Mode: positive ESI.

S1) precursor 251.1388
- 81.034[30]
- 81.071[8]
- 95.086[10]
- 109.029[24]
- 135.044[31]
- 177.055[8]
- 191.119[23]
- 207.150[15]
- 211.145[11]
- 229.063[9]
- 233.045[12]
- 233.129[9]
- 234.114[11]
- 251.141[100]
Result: The ion is C13H19N2O3+. RT 10.0 min.
Annotated peaks: 81.034 = C5H5O+ (loss of C8H14N2O2); 81.071 = C6H9+ (loss of C7H10N2O3); 95.086 = C7H11+ (loss of C6H8N2O3); 109.029 = C6H5O2+ (loss of C7H14N2O); 135.044 = C8H7O2+ (loss of C5H12N2O); 177.055 = C10H9O3+ (loss of C3H10N2); 191.119 = C11H15N2O+ (loss of C2H4O2); 207.150 = C12H19N2O+ (loss of CO2); 233.129 = C13H17N2O2+ (loss of H2O); 234.114 = C13H16NO3+ (loss of NH3); 251.141 = C13H19N2O3+ precursor

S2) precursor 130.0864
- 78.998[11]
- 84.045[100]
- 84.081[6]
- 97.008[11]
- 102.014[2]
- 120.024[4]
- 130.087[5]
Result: The ion is C6H12NO2+. RT 10.0 min.
Annotated peaks: 84.045 = C4H6NO+ (loss of C2H6O); 84.081 = C5H10N+ (loss of CH2O2); 130.087 = C6H12NO2+ precursor

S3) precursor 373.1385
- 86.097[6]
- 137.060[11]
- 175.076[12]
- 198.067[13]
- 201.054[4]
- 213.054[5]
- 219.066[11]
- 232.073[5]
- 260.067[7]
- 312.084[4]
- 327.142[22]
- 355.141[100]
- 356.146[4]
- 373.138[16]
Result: Unassigned. RT 10.0 min.

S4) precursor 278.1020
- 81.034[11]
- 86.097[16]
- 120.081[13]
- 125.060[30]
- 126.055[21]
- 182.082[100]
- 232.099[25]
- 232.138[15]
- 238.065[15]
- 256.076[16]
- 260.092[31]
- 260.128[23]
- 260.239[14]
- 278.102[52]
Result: The ion is C14H16NO5+. RT 9.9 min.
Annotated peaks: 81.034 = C5H5O+ (loss of C9H11NO4); 120.081 = C8H10N+ (loss of C6H6O5); 125.060 = C7H9O2+ (loss of C7H7NO3); 126.055 = C6H8NO2+ (loss of C8H8O3); 182.082 = C9H12NO3+ (loss of C5H4O2); 278.102 = C14H16NO5+ precursor

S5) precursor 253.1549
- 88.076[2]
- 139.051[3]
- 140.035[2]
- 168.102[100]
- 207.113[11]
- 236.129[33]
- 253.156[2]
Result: The ion is C13H21N2O3+. RT 10.1 min.
Annotated peaks: 168.102 = C9H14NO2+ (loss of C4H7NO); 207.113 = C11H15N2O2+ (loss of C2H6O); 236.129 = C13H18NO3+ (loss of NH3); 253.156 = C13H21N2O3+ precursor

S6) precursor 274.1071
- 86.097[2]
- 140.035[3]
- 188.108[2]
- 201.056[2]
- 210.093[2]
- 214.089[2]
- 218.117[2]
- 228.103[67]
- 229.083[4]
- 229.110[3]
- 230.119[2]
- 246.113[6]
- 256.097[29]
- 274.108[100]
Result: The ion is C15H16NO4+. RT 10.1 min.
Annotated peaks: 140.035 = C6H6NO3+ (loss of C9H10O); 228.103 = C14H14NO2+ (loss of CH2O2); 246.113 = C14H16NO3+ (loss of CO); 256.097 = C15H14NO3+ (loss of H2O); 274.108 = C15H16NO4+ precursor

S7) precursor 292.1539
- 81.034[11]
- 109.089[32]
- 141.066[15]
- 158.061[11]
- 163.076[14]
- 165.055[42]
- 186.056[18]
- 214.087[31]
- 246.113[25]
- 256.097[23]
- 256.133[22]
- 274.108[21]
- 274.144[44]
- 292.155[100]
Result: The ion is C16H22NO4+. RT 10.0 min.
Annotated peaks: 81.034 = C5H5O+; 158.061 = C10H8NO+ (loss of C6H14O3); 163.076 = C10H11O2+ (loss of C6H11NO2); 165.055 = C9H9O3+ (loss of C7H13NO); 214.087 = C13H12NO2+ (loss of C3H10O2); 246.113 = C14H16NO3+ (loss of C2H6O); 274.144 = C16H20NO3+ (loss of H2O); 292.155 = C16H22NO4+ precursor

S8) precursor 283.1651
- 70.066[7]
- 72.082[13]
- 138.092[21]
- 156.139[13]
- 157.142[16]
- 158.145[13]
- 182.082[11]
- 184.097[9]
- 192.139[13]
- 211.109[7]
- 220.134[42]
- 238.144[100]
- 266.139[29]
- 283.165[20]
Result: The ion is C14H23N2O4+. RT 10.0 min.
Annotated peaks: 70.066 = C4H8N+; 72.082 = C4H10N+; 138.092 = C8H12NO+ (loss of C6H11NO3); 156.139 = C9H18NO+ (loss of C5H5NO3); 182.082 = C9H12NO3+ (loss of C5H11NO); 184.097 = C9H14NO3+ (loss of C5H9NO); 192.139 = C12H18NO+ (loss of C2H5NO3); 211.109 = C10H15N2O3+ (loss of C4H8O); 220.134 = C13H18NO2+ (loss of CH5NO2); 238.144 = C13H20NO3+ (loss of CH3NO); 266.139 = C14H20NO4+ (loss of NH3); 283.165 = C14H23N2O4+ precursor

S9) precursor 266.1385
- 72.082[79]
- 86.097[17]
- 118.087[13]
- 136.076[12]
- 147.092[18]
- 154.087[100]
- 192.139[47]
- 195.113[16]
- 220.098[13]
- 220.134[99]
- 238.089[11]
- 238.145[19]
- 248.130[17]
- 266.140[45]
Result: The ion is C14H20NO4+. Class: Carboxylic acids and derivatives. RT 10.1 min.
Annotated peaks: 72.082 = C4H10N+ (loss of C10H10O4); 86.097 = C5H12N+ (loss of C9H8O4); 118.087 = C5H12NO2+ (loss of C9H8O2); 136.076 = C8H10NO+ (loss of C6H10O3); 154.087 = C8H12NO2+ (loss of C6H8O2); 192.139 = C12H18NO+ (loss of C2H2O3); 220.098 = C12H14NO3+ (loss of C2H6O); 220.134 = C13H18NO2+ (loss of CH2O2); 238.145 = C13H20NO3+ (loss of CO); 248.130 = C14H18NO3+ (loss of H2O); 266.140 = C14H20NO4+ precursor

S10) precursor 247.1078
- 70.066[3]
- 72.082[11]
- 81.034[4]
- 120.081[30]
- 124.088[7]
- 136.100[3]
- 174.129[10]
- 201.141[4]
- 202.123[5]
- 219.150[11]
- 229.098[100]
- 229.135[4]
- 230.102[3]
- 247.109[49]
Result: The ion is C13H15N2O3+. RT 10.1 min.
Annotated peaks: 72.082 = C4H10N+ (loss of C9H5NO3); 120.081 = C8H10N+ (loss of C5H5NO3); 229.098 = C13H13N2O2+ (loss of H2O); 247.109 = C13H15N2O3+ precursor

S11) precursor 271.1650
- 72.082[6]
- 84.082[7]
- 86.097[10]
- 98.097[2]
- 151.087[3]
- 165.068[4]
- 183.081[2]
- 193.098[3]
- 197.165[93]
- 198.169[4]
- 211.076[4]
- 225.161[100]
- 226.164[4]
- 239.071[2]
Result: C13H23N2O4+; most likely C13H22N2O4 as [M+H]+. No structure assigned. Class: Carboxylic acids and derivatives. RT 10.0 min.
Annotated peaks: 72.082 = C4H10N+ (loss of C9H13NO4); 84.082 = C5H10N+ (loss of C8H13NO4); 86.097 = C5H12N+ (loss of C8H11NO4); 197.165 = C11H21N2O+ (loss of C2H2O3); 225.161 = C12H21N2O2+ (loss of CH2O2)

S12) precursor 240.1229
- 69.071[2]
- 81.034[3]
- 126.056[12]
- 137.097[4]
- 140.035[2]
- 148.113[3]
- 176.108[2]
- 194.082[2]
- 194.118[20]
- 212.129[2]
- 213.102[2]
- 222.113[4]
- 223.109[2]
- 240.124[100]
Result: C12H18NO4+; most likely C12H17NO4 as [M+H]+. No structure assigned. RT 10.1 min.
Annotated peaks: 69.071 = C5H9+ (loss of C7H9NO4); 81.034 = C5H5O+ (loss of C7H13NO3); 126.056 = C6H8NO2+ (loss of C6H10O2); 137.097 = C9H13O+ (loss of C3H5NO3); 140.035 = C6H6NO3+ (loss of C6H12O); 148.113 = C10H14N+ (loss of C2H4O4); 176.108 = C11H14NO+ (loss of CH2O2 + H2O); 194.082 = C10H12NO3+ (loss of C2H6O); 194.118 = C11H16NO2+ (loss of CH2O2); 212.129 = C11H18NO3+ (loss of CO); 222.113 = C12H16NO3+ (loss of H2O); 240.124 = C12H18NO4+ precursor

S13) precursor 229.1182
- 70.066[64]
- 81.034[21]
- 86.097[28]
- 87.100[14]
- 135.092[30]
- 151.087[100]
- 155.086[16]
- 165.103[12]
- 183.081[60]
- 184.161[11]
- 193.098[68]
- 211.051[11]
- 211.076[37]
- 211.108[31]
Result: C10H17N2O4+; most likely C10H16N2O4 as [M+H]+. No structure assigned. RT 10.0 min.
Annotated peaks: 70.066 = C4H8N+ (loss of C6H9NO4); 81.034 = C5H5O+ (loss of C5H12N2O3); 86.097 = C5H12N+ (loss of C5H5NO4); 135.092 = C8H11N2+ (loss of C2H6O4); 151.087 = C8H11N2O+ (loss of C2H6O3); 165.103 = C9H13N2O+ (loss of CH2O2 + H2O); 193.098 = C10H13N2O2+ (loss of 2 H2O); 211.108 = C10H15N2O3+ (loss of H2O)

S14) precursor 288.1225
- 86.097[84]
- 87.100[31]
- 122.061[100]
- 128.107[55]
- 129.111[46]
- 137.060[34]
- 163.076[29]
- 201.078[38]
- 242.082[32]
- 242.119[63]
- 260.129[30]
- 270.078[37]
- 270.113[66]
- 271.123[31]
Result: C16H18NO4+; most likely C16H17NO4 as [M+H]+. No structure assigned. RT 10.0 min.
Annotated peaks: 86.097 = C5H12N+; 122.061 = C7H8NO+ (loss of C9H10O3); 137.060 = C8H9O2+ (loss of C8H9NO2); 163.076 = C10H11O2+ (loss of C6H7NO2); 242.082 = C14H12NO3+ (loss of C2H6O); 242.119 = C15H16NO2+ (loss of CH2O2); 260.129 = C15H18NO3+ (loss of CO); 270.113 = C16H16NO3+ (loss of H2O)

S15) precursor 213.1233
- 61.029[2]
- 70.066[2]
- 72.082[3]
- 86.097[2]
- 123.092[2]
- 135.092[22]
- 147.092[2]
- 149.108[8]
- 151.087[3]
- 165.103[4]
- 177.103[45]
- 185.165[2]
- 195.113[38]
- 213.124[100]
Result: The ion is C10H17N2O3+. Class: Diazines. RT 10.0 min.
Annotated peaks: 72.082 = C4H10N+ (loss of C6H7NO3); 86.097 = C5H12N+ (loss of C5H5NO3); 135.092 = C8H11N2+ (loss of C2H6O3); 147.092 = C9H11N2+ (loss of CH6O3); 149.108 = C9H13N2+ (loss of CH2O2 + H2O); 151.087 = C8H11N2O+ (loss of C2H6O2); 165.103 = C9H13N2O+ (loss of CH4O2); 177.103 = C10H13N2O+ (loss of 2 H2O); 195.113 = C10H15N2O2+ (loss of H2O); 213.124 = C10H17N2O3+ precursor

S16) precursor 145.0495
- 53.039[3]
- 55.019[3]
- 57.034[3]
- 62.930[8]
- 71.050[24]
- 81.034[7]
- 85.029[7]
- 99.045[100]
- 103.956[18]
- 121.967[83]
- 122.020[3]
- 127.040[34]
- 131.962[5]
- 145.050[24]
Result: The ion is C6H9O4+. RT 10.0 min.
Annotated peaks: 71.050 = C4H7O+ (loss of C2H2O3); 81.034 = C5H5O+ (loss of CH2O2 + H2O); 85.029 = C4H5O2+ (loss of C2H4O2); 99.045 = C5H7O2+ (loss of CH2O2); 127.040 = C6H7O3+ (loss of H2O); 145.050 = C6H9O4+ precursor

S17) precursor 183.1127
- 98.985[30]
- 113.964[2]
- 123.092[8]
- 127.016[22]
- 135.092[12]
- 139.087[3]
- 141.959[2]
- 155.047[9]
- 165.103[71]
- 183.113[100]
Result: The ion is C9H15N2O2+. RT 9.9 min.
Annotated peaks: 123.092 = C7H11N2+ (loss of C2H4O2); 135.092 = C8H11N2+ (loss of CH4O2); 139.087 = C7H11N2O+ (loss of C2H4O); 165.103 = C9H13N2O+ (loss of H2O); 183.113 = C9H15N2O2+ precursor

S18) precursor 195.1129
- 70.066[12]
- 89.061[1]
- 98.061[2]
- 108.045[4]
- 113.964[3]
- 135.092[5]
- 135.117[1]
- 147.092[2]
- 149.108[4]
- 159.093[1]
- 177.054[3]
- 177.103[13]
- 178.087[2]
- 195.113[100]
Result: The ion is C10H15N2O2+. RT 10.1 min.
Annotated peaks: 70.066 = C4H8N+ (loss of C6H7NO2); 98.061 = C5H8NO+ (loss of C5H7NO); 108.045 = C6H6NO+ (loss of C4H9NO); 135.092 = C8H11N2+ (loss of C2H4O2); 147.092 = C9H11N2+ (loss of CH4O2); 149.108 = C9H13N2+ (loss of CH2O2); 159.093 = C10H11N2+ (loss of 2 H2O); 177.103 = C10H13N2O+ (loss of H2O); 178.087 = C10H12NO2+ (loss of NH3); 195.113 = C10H15N2O2+ precursor

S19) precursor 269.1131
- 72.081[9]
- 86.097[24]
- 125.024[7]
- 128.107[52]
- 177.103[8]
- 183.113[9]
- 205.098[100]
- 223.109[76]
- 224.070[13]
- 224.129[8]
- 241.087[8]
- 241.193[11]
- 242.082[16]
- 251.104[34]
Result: The ion is C12H17N2O5+. RT 10.1 min.
Annotated peaks: 72.081 = C4H10N+ (loss of C8H7NO5); 86.097 = C5H12N+ (loss of C7H5NO5); 125.024 = C6H5O3+ (loss of C6H12N2O2); 128.107 = C7H14NO+ (loss of C5H3NO4); 177.103 = C10H13N2O+ (loss of C2H4O4); 183.113 = C9H15N2O2+ (loss of C3H2O3); 205.098 = C11H13N2O2+ (loss of CH2O2 + H2O); 223.109 = C11H15N2O3+ (loss of CH2O2); 251.104 = C12H15N2O4+ (loss of H2O)

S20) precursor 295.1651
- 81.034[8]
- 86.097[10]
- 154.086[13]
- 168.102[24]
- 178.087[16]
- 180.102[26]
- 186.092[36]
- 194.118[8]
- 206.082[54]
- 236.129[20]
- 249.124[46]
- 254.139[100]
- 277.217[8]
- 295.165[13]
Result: The ion is C15H23N2O4+. RT 10.0 min.
Annotated peaks: 81.034 = C5H5O+; 86.097 = C5H12N+; 154.086 = C8H12NO2+ (loss of C7H11NO2); 168.102 = C9H14NO2+ (loss of C6H9NO2); 178.087 = C10H12NO2+ (loss of C5H11NO2); 180.102 = C10H14NO2+ (loss of C5H9NO2); 186.092 = C12H12NO+ (loss of C3H11NO3); 194.118 = C11H16NO2+ (loss of C4H7NO2); 206.082 = C11H12NO3+ (loss of C4H11NO); 236.129 = C13H18NO3+ (loss of C2H5NO); 249.124 = C13H17N2O3+ (loss of C2H6O); 254.139 = C13H20NO4+ (loss of C2H3N); 295.165 = C15H23N2O4+ precursor

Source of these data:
Source given for the study: cereal vinegar sediment (food)
Mass spectrometer: Q Exactive HF-X
Study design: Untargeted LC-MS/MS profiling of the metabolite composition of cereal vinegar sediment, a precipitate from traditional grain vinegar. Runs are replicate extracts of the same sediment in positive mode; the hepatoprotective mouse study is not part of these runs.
Material: cereal vinegar sediment
Method: positive mode, HSS T3, Q Exactive HF-X
Extract: 80% methanol
Data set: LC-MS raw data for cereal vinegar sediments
Tags: cereal vinegar sediment, LC-MS
Repository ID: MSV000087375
